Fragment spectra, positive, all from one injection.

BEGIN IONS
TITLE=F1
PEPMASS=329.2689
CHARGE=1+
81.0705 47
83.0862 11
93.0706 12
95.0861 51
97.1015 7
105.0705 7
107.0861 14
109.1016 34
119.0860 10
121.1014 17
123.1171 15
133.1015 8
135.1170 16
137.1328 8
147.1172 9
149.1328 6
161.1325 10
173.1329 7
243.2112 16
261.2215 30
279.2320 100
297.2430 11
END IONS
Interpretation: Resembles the [M+H]+ spectrum of 8-hydroxy-8-(3-octyloxiran-2-yl)octanoic acid (CCCCCCCCC1OC1C(O)CCCCCCC(=O)O, m/z 315.2530); the precursor differs by +CH2. (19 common, 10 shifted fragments) That gives C19H36O4 ([M+H]+). The formula is firmer than the structure. Elutes at 292 s.
Peaks:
  81.0705 C6H9+
  83.0862 C6H11+
  93.0706 C7H9+
  95.0861 C7H11+
  97.1015 C7H13+
  105.0705 C8H9+
  107.0861 C8H11+
  109.1016 C8H13+
  119.0860 C9H11+
  121.1014 C9H13+
  123.1171 C9H15+
  133.1015 C10H13+
  135.1170 C10H15+
  137.1328 C10H17+
  147.1172 C11H15+
  149.1328 C11H17+
  161.1325 C12H17+
  173.1329 C13H17+
  243.2112 C18H27+ (CH10O4 lost)
  261.2215 C18H29O+ (CH8O3 lost)
  279.2320 C18H31O2+ (CH6O2 lost)

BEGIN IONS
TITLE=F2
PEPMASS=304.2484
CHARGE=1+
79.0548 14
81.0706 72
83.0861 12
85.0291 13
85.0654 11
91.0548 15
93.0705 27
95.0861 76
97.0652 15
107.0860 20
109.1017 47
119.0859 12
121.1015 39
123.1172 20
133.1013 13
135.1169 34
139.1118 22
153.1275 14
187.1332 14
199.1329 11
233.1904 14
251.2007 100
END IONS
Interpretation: C16H34NO4+; most likely C16H30O4 as [M+NH4]+. No structure assigned. Estimated probability 0.94. Elutes at 297 s.
Peaks:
  79.0548 C6H7+
  81.0706 C6H9+
  83.0861 C6H11+
  85.0291 C4H5O2+
  85.0654 C5H9O+
  91.0548 C7H7+
  93.0705 C7H9+
  95.0861 C7H11+
  97.0652 C6H9O+
  107.0860 C8H11+
  109.1017 C8H13+
  119.0859 C9H11+
  121.1015 C9H13+
  123.1172 C9H15+
  133.1013 C10H13+
  135.1169 C10H15+
  139.1118 C9H15O+
  153.1275 C10H17O+
  187.1332 C10H19O3+
  233.1904 C16H25O+ (H9NO3 lost)
  251.2007 C16H27O2+ (2 H2O + NH3 lost)

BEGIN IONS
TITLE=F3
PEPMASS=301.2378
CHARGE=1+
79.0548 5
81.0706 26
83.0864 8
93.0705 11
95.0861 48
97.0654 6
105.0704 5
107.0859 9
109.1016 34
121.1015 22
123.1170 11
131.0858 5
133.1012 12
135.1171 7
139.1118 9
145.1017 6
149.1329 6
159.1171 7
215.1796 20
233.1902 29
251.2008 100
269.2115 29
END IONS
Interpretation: C17H33O4+; most likely C17H32O4 as [M+H]+. No structure assigned. Estimated probability 0.98. Elutes at 320 s.
Chance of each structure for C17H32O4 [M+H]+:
  methyl 16-hydroxy-9-oxohexadecanoate, COC(=O)CCCCCCCC(=O)CCCCCCCO: 0.32
  16-methoxy-16-oxohexadecanoic acid, COC(=O)CCCCCCCCCCCCCCC(=O)O: 0.03
  methyl 16-hydroxy-8-oxohexadecanoate, COC(=O)CCCCCCC(=O)CCCCCCCCO: 0.03
  something else: 0.62
Peaks:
  79.0548 C6H7+
  81.0706 C6H9+
  83.0864 C6H11+
  93.0705 C7H9+
  95.0861 C7H11+
  97.0654 C6H9O+
  105.0704 C8H9+
  107.0859 C8H11+
  109.1016 C8H13+
  121.1015 C9H13+
  123.1170 C9H15+
  131.0858 C10H11+
  133.1012 C10H13+
  135.1171 C10H15+
  139.1118 C9H15O+
  145.1017 C11H13+
  149.1329 C11H17+
  159.1171 C12H15+
  215.1796 C16H23+ (CH10O4 lost)
  233.1902 C16H25O+ (CH8O3 lost)
  251.2008 C16H27O2+ (CH6O2 lost)
  269.2115 C16H29O3+ (CH4O lost)

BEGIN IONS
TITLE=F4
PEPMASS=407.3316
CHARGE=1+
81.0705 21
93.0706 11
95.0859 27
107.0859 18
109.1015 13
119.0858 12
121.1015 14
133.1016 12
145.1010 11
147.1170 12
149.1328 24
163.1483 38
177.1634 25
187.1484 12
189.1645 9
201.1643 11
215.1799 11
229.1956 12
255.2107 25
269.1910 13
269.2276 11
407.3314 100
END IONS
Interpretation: The ion is best explained as C29H43O+. Elutes at 404 s.
Peaks:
  81.0705 C6H9+
  93.0706 C7H9+
  95.0859 C7H11+
  107.0859 C8H11+
  109.1015 C8H13+
  119.0858 C9H11+
  121.1015 C9H13+
  133.1016 C10H13+
  145.1010 C11H13+
  147.1170 C11H15+
  149.1328 C11H17+
  163.1483 C12H19+
  177.1634 C13H21+
  187.1484 C14H19+
  189.1645 C14H21+
  201.1643 C15H21+
  215.1799 C16H23+
  229.1956 C17H25+
  255.2107 C19H27+
  269.1910 C19H25O+
  269.2276 C20H29+
  407.3314 C29H43O+ (precursor)

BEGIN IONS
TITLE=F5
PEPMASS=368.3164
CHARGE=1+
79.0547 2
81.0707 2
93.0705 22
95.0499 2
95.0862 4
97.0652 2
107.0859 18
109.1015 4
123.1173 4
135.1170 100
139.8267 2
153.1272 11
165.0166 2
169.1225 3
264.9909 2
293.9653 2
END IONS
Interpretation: C22H42NO3+; most likely C22H38O3 as [M+NH4]+. No structure assigned. Estimated probability 0.84. Elutes at 358 s.
Peaks:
  93.0705 C7H9+
  95.0862 C7H11+
  107.0859 C8H11+
  109.1015 C8H13+
  135.1170 C10H15+
  153.1272 C10H17O+

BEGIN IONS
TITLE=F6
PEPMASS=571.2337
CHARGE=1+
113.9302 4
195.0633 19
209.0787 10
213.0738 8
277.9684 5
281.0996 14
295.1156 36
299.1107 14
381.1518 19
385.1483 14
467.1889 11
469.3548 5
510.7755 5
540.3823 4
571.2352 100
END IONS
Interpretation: C25H40NaO13+; most likely C25H40O13 as [M+Na]+. No structure assigned. Estimated probability 0.97. Elutes at 304 s.
Chance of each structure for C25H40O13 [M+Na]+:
  COC(=O)CC(C)OC(=O)CC(C)OC(=O)CC(C)OC(=O)CC(C)OC(=O)CC(C)OC(=O)CC(C)O (in silico): 0.18
  CCC(O)C(=O)OC(CC)C(=O)OC(CC)C(=O)OC(CC)C(=O)OC(CC)C(=O)OC(CC)C(=O)OC: 0.04
  something else: 0.78
Peaks:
  195.0633 C8H12NaO4+
  209.0787 C9H14NaO4+
  213.0738 C8H14NaO5+
  281.0996 C12H18NaO6+
  295.1156 C13H20NaO6+
  299.1107 C12H20NaO7+
  381.1518 C17H26NaO8+
  467.1889 C21H32NaO10+
  571.2352 C25H40NaO13+ (precursor)

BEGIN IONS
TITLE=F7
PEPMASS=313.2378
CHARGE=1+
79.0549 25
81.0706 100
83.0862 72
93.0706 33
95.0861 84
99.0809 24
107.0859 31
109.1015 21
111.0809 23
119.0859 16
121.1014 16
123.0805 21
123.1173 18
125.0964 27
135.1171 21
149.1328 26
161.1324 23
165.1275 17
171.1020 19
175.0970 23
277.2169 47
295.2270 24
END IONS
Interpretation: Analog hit: 8-hydroxy-8-(3-octyloxiran-2-yl)octanoic acid | CCCCCCCCC1OC1C(O)CCCCCCC(=O)O | [M+H]+ | delta -2.0157 | -H2. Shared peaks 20, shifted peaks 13. Ion C18H33O4+, neutral C18H32O4. The formula is firmer than the structure. Elutes at 329 s.
Peaks:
  79.0549 C6H7+
  81.0706 C6H9+
  83.0862 C6H11+
  93.0706 C7H9+
  95.0861 C7H11+
  107.0859 C8H11+
  109.1015 C8H13+
  111.0809 C7H11O+
  119.0859 C9H11+
  121.1014 C9H13+
  123.0805 C8H11O+
  123.1173 C9H15+
  135.1171 C10H15+
  149.1328 C11H17+
  161.1324 C12H17+
  165.1275 C11H17O+
  277.2169 C18H29O2+ (2 H2O lost)

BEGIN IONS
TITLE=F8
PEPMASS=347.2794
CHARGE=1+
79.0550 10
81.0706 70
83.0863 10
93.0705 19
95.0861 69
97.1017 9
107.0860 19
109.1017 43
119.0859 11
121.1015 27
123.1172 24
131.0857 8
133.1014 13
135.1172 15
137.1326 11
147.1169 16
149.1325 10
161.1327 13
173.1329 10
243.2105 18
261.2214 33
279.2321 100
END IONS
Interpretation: C19H39O5+; most likely C19H38O5 as [M+H]+. No structure assigned. Estimated probability 1.00. Elutes at 292 s.
Chance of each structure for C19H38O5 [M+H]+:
  methyl 9,10,18-trihydroxyoctadecanoate, COC(=O)CCCCCCCC(O)C(O)CCCCCCCCO: 0.04
  9,18-dihydroxy-10-methoxyoctadecanoic acid, COC(CCCCCCCCO)C(O)CCCCCCCC(=O)O: 0.04
  10,18-dihydroxy-9-methoxyoctadecanoic acid, COC(CCCCCCCC(=O)O)C(O)CCCCCCCCO: 0.04
  something else: 0.88
Peaks:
  79.0550 C6H7+
  81.0706 C6H9+
  83.0863 C6H11+
  93.0705 C7H9+
  95.0861 C7H11+
  97.1017 C7H13+
  107.0860 C8H11+
  109.1017 C8H13+
  119.0859 C9H11+
  121.1015 C9H13+
  123.1172 C9H15+
  131.0857 C10H11+
  133.1014 C10H13+
  135.1172 C10H15+
  137.1326 C10H17+
  147.1169 C11H15+
  149.1325 C11H17+
  161.1327 C12H17+
  173.1329 C13H17+
  243.2105 C18H27+
  261.2214 C18H29O+ (CH10O4 lost)
  279.2321 C18H31O2+ (CH8O3 lost)

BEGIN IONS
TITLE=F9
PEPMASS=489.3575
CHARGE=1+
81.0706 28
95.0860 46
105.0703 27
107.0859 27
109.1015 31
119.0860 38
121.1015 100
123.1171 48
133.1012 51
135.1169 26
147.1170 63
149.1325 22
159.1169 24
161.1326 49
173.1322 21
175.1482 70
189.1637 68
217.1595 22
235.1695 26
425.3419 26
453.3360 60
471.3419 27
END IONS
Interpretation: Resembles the [M+H]+ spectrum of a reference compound (CC(=CCCC(C)C1CCC2(C)C3=CCC4C(C)(C)C(=O)CCC4(C)C3CCC12C)C(=O)O, m/z 455.3520); the precursor differs by +H2O2. (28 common, 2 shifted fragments) That gives C30H48O5 ([M+H]+). The scaffold is a hypothesis. Elutes at 382 s.
Peaks:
  81.0706 C6H9+
  95.0860 C7H11+
  105.0703 C8H9+
  107.0859 C8H11+
  109.1015 C8H13+
  119.0860 C9H11+
  121.1015 C9H13+
  123.1171 C9H15+
  133.1012 C10H13+
  135.1169 C10H15+
  147.1170 C11H15+
  149.1325 C11H17+
  159.1169 C12H15+
  161.1326 C12H17+
  173.1322 C13H17+
  175.1482 C13H19+
  189.1637 C14H21+
  235.1695 C15H23O2+

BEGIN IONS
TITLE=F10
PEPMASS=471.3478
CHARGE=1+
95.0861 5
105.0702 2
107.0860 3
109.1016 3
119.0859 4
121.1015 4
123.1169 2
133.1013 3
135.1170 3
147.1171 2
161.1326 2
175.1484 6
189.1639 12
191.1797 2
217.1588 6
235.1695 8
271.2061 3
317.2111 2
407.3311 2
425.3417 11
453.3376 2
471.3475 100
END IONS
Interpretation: C30H46O4, [M+H]+: enoxolone or an isomer (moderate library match). CC1(C(=O)O)CCC2(C)CCC3(C)C(=CC(=O)C4C5(C)CCC(O)C(C)(C)C5CCC43C)C2C1 The spectrum does not separate it from CC1(C(=O)O)CCC2(C)CCC3(C)C(=C2C1)CC(=O)C1C2(C)CCC(O)C(C)(C)C2CCC13C. Elutes at 383 s.
Peaks:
  95.0861 C7H11+
  107.0860 C8H11+
  109.1016 C8H13+
  119.0859 C9H11+
  121.1015 C9H13+
  123.1169 C9H15+
  133.1013 C10H13+
  135.1170 C10H15+
  147.1171 C11H15+
  161.1326 C12H17+
  175.1484 C13H19+
  189.1639 C14H21+
  191.1797 C14H23+
  217.1588 C15H21O+
  235.1695 C15H23O2+
  271.2061 C19H27O+
  317.2111 C20H29O3+
  407.3311 C29H43O+ (CH2O2 + H2O lost)
  425.3417 C29H45O2+ (CH2O2 lost)
  453.3376 C30H45O3+ (H2O lost)
  471.3475 C30H47O4+ (precursor)

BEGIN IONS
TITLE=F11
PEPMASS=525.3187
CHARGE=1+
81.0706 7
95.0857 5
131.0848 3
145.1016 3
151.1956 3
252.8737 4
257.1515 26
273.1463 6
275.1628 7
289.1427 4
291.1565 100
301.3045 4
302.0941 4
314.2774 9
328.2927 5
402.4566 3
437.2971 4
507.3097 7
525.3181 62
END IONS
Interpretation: Composition C30H46NaO6+; not identified further. Estimated probability 0.92. Elutes at 400 s.
Peaks:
  81.0706 C6H9+
  95.0857 C7H11+
  257.1515 C15H22NaO2+
  273.1463 C15H22NaO3+
  275.1628 C15H24NaO3+
  291.1565 C15H24NaO4+
  507.3097 C30H44NaO5+ (H2O lost)
  525.3181 C30H46NaO6+ (precursor)

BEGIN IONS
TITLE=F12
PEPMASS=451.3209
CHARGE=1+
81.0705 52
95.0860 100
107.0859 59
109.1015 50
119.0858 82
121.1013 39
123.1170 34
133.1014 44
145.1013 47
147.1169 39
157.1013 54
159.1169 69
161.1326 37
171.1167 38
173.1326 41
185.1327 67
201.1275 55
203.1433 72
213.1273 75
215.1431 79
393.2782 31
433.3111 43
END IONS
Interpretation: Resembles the [M+H-H2O]+ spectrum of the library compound (CC(=CCCC(C)C1CCC2(C)C3=CCC4C(C)(C)C(=O)CCC4(C)C3CCC12C)C(=O)O, m/z 437.3414); the precursor differs by +O -H2. 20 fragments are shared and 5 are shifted. That gives C30H43O3+. The formula is firmer than the structure. Elutes at 366 s.
Peaks:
  81.0705 C6H9+
  95.0860 C7H11+
  107.0859 C8H11+
  109.1015 C8H13+
  119.0858 C9H11+
  121.1013 C9H13+
  123.1170 C9H15+
  133.1014 C10H13+
  145.1013 C11H13+
  147.1169 C11H15+
  159.1169 C12H15+
  161.1326 C12H17+
  171.1167 C13H15+
  173.1326 C13H17+
  185.1327 C14H17+
  201.1275 C14H17O+
  203.1433 C14H19O+
  215.1431 C15H19O+

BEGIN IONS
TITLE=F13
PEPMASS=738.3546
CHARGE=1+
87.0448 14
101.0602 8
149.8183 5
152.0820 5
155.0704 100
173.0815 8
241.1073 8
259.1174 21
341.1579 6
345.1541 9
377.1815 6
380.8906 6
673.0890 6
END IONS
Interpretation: C33H56NO17+; most likely C33H52O17 as [M+NH4]+. No structure assigned. Estimated probability 0.95. Elutes at 333 s.
Chance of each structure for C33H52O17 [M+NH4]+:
  COC(=O)CC(C)OC(=O)CC(C)OC(=O)CC(C)OC(=O)CC(C)OC(=O)CC(C)OC(=O)CC(C)OC(=O)CC(C)OC(=O)CC(C)O (in silico): 0.19
  something else: 0.81
Peaks:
  87.0448 C4H7O2+
  101.0602 C5H9O2+
  155.0704 C8H11O3+
  173.0815 C8H13O4+
  241.1073 C12H17O5+
  259.1174 C12H19O6+
  345.1541 C16H25O8+
  377.1815 C17H29O9+

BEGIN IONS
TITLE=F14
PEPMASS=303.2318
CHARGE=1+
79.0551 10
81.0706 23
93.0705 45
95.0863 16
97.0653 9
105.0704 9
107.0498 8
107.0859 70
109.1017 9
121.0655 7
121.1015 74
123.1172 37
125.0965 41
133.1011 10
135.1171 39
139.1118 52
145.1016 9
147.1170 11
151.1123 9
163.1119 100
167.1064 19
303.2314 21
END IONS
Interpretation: Composition C20H31O2+; not identified further. Estimated probability 1.00. Elutes at 344 s.
Peaks:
  79.0551 C6H7+
  81.0706 C6H9+
  93.0705 C7H9+
  95.0863 C7H11+
  97.0653 C6H9O+
  105.0704 C8H9+
  107.0498 C7H7O+
  107.0859 C8H11+
  109.1017 C8H13+
  121.0655 C8H9O+
  121.1015 C9H13+
  123.1172 C9H15+
  125.0965 C8H13O+
  133.1011 C10H13+
  135.1171 C10H15+
  139.1118 C9H15O+
  145.1016 C11H13+
  147.1170 C11H15+
  151.1123 C10H15O+
  163.1119 C11H15O+
  167.1064 C10H15O2+
  303.2314 C20H31O2+ (precursor)

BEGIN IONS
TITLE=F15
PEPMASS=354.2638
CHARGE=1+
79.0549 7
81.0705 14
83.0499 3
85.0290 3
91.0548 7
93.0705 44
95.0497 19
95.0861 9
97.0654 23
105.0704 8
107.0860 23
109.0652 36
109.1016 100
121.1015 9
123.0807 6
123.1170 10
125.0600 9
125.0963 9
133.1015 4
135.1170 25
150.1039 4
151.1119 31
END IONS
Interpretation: C20H36NO4+; most likely C20H32O4 as [M+NH4]+. No structure assigned. Estimated probability 0.84. Elutes at 396 s.
Peaks:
  79.0549 C6H7+
  81.0705 C6H9+
  91.0548 C7H7+
  93.0705 C7H9+
  95.0497 C6H7O+
  95.0861 C7H11+
  97.0654 C6H9O+
  105.0704 C8H9+
  107.0860 C8H11+
  109.0652 C7H9O+
  109.1016 C8H13+
  121.1015 C9H13+
  123.0807 C8H11O+
  123.1170 C9H15+
  125.0600 C7H9O2+
  125.0963 C8H13O+
  135.1170 C10H15+
  151.1119 C10H15O+

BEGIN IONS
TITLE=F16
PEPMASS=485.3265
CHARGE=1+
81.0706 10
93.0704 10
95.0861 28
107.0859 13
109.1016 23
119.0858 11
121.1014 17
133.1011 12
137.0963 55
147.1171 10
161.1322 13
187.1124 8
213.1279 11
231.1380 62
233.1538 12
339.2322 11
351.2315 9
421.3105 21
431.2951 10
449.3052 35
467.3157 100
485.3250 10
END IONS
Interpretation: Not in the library, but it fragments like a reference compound (CC(=CCCC(CO)C1CCC2(C)C3=C(CCC12C)C1(C)CCC(=O)C(C)(C)C1CC3)C(=O)O) offset by +13.9793 = +O -H2. 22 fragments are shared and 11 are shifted. So [M+H]+ of C30H44O5. The scaffold is a hypothesis. Elutes at 379 s.
Peaks:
  81.0706 C6H9+
  93.0704 C7H9+
  95.0861 C7H11+
  107.0859 C8H11+
  109.1016 C8H13+
  119.0858 C9H11+
  121.1014 C9H13+
  133.1011 C10H13+
  137.0963 C9H13O+
  147.1171 C11H15+
  161.1322 C12H17+
  187.1124 C13H15O+
  231.1380 C15H19O2+
  233.1538 C15H21O2+
  421.3105 C29H41O2+ (CH2O2 + H2O lost)
  431.2951 C30H39O2+ (3 H2O lost)
  449.3052 C30H41O3+ (2 H2O lost)
  467.3157 C30H43O4+ (H2O lost)
  485.3250 C30H45O5+ (precursor)

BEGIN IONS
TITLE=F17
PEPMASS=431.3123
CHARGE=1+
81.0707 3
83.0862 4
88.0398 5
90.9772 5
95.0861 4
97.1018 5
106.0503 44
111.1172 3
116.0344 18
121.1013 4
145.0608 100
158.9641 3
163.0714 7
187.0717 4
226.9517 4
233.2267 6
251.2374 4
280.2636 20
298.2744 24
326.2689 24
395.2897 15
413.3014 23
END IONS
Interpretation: C22H43N2O6+; most likely C22H42N2O6 as [M+H]+. No structure assigned. Estimated probability 1.00. Elutes at 365 s.
Chance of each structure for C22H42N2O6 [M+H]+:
  N-3-hydroxy-13-methyl-hexadecanoyl glycyl-serine, CC(C)CCCCCCCCCCCC(O)CC(=O)NCC(=O)NC(CO)C(=O)O: 0.30
  CCCCCCCCCCCCCCC(O)CC(=O)NCC(=O)NC(CO)C(=O)O (in silico): 0.03
  CCCC(C)CCCCCCCCCC(O)CC(=O)NCC(=O)NC(CO)C(=O)O: 0.03
  something else: 0.64
Peaks:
  88.0398 C3H6NO2+
  97.1018 C7H13+
  106.0503 C3H8NO3+
  116.0344 C4H6NO3+
  121.1013 C9H13+
  145.0608 C5H9N2O3+
  163.0714 C5H11N2O4+
  187.0717 C7H11N2O4+
  233.2267 C17H29+
  251.2374 C17H31O+
  280.2636 C18H34NO+
  298.2744 C18H36NO2+
  326.2689 C19H36NO3+
  395.2897 C22H39N2O4+ (2 H2O lost)
  413.3014 C22H41N2O5+ (H2O lost)

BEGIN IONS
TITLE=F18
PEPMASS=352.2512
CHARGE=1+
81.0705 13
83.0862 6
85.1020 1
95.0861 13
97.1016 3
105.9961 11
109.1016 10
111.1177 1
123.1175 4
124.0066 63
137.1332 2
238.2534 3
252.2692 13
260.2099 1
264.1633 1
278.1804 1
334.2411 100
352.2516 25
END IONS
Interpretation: C17H38NO4S+; most likely C17H37NO4S as [M+H]+. No structure assigned. Likely class: Organic sulfonic acids and derivatives. Estimated probability 0.99. Elutes at 317 s.
Chance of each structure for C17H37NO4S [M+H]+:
  Capnine, CC(C)CCCCCCCCCCCC(O)C(N)CS(=O)(=O)O: 0.30
  CCCCCCCCCCCCCCC(O)C(N)CS(=O)(=O)O (in silico): 0.08
  something else: 0.62
Peaks:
  81.0705 C6H9+
  83.0862 C6H11+
  95.0861 C7H11+
  105.9961 C2H4NO2S+
  109.1016 C8H13+
  124.0066 C2H6NO3S+
  252.2692 C17H34N+ (H4O4S lost)
  334.2411 C17H36NO3S+ (H2O lost)
  352.2516 C17H38NO4S+ (precursor)

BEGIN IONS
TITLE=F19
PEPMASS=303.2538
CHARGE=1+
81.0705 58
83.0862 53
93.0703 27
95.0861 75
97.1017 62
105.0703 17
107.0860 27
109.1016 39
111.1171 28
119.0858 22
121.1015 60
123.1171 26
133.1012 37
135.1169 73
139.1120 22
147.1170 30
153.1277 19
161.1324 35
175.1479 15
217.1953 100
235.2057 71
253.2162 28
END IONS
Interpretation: C17H35O4+; most likely C17H34O4 as [M+H]+. No structure assigned. Estimated probability 0.99. Elutes at 308 s.
Chance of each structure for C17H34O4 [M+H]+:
  methyl 10,16-dihydroxyhexadecanoate, COC(=O)CCCCCCCCC(O)CCCCCCO: 0.28
  methyl 9,16-dihydroxyhexadecanoate, COC(=O)CCCCCCCC(O)CCCCCCCO: 0.14
  methyl 7,16-dihydroxyhexadecanoate, COC(=O)CCCCCC(O)CCCCCCCCCO: 0.04
  methyl 8,16-dihydroxyhexadecanoate, COC(=O)CCCCCCC(O)CCCCCCCCO: 0.03
  something else: 0.51
Peaks:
  81.0705 C6H9+
  83.0862 C6H11+
  93.0703 C7H9+
  95.0861 C7H11+
  97.1017 C7H13+
  105.0703 C8H9+
  107.0860 C8H11+
  109.1016 C8H13+
  111.1171 C8H15+
  119.0858 C9H11+
  121.1015 C9H13+
  123.1171 C9H15+
  133.1012 C10H13+
  135.1169 C10H15+
  139.1120 C9H15O+
  147.1170 C11H15+
  153.1277 C10H17O+
  161.1324 C12H17+
  217.1953 C16H25+ (CH10O4 lost)
  235.2057 C16H27O+ (CH8O3 lost)
  253.2162 C16H29O2+ (CH6O2 lost)

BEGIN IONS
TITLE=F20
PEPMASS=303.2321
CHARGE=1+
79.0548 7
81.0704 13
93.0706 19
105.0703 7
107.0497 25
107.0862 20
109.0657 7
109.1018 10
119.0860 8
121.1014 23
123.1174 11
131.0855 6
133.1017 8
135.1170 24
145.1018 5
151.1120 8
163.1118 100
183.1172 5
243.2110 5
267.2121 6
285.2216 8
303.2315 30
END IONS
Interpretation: Composition C20H31O2+; not identified further. Estimated probability 1.00. Elutes at 373 s.
Peaks:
  79.0548 C6H7+
  81.0704 C6H9+
  93.0706 C7H9+
  105.0703 C8H9+
  107.0497 C7H7O+
  107.0862 C8H11+
  109.0657 C7H9O+
  109.1018 C8H13+
  119.0860 C9H11+
  121.1014 C9H13+
  123.1174 C9H15+
  131.0855 C10H11+
  133.1017 C10H13+
  135.1170 C10H15+
  145.1018 C11H13+
  151.1120 C10H15O+
  163.1118 C11H15O+
  243.2110 C18H27+ (C2H4O2 lost)
  267.2121 C20H27+ (2 H2O lost)
  285.2216 C20H29O+ (H2O lost)
  303.2315 C20H31O2+ (precursor)

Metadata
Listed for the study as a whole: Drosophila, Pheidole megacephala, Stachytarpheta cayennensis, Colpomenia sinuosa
Acquired on: Q Exactive
Method: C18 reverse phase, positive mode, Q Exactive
Latitude and longitude as deposited: 21.64 N, 158.06 W
Extract: methanol-water (7:3)
Study: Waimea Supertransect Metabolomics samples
